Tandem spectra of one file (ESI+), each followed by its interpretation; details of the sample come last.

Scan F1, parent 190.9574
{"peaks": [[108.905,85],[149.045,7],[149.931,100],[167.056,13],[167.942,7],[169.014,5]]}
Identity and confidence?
No confident match or formula. Elutes at 1170 s.

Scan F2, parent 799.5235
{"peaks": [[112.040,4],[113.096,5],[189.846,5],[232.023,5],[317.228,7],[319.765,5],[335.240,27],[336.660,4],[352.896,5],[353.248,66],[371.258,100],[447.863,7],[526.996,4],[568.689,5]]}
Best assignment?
Not annotated. Elutes at 1170 s.

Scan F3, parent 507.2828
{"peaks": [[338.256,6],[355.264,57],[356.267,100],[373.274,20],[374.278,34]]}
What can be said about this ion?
Unassigned. Elutes at 1174 s.

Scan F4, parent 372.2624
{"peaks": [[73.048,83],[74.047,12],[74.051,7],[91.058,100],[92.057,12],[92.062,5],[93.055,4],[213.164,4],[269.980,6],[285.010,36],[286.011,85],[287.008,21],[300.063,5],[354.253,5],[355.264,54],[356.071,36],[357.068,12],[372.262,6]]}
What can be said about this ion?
Unassigned. Elutes at 1176 s.

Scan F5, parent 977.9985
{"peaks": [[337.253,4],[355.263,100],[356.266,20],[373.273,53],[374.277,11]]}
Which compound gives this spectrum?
Unknown. Elutes at 1176 s.

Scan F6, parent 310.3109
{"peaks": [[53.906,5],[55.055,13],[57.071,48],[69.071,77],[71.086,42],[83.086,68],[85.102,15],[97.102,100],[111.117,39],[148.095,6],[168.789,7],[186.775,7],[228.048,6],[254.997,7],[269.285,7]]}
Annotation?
Main product ions: 97.102 C7H13+, 69.071 C5H9+. Composition C20H40NO+; not identified further. Elutes at 1179 s.

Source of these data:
Organism or sample type: Mus musculus
Instrument: Q-Exactive
Preparation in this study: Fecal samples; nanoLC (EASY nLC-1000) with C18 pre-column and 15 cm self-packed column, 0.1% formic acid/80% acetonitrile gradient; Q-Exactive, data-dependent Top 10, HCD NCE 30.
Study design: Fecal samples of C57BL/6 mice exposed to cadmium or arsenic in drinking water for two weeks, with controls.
Run details: medium: drinking water; strain: C57BL/6; method: nanoLC Q-Exactive positive DDA; time: 2 weeks exposure; material: feces
Dataset: Fecal samples of mice exposed to heavy metals
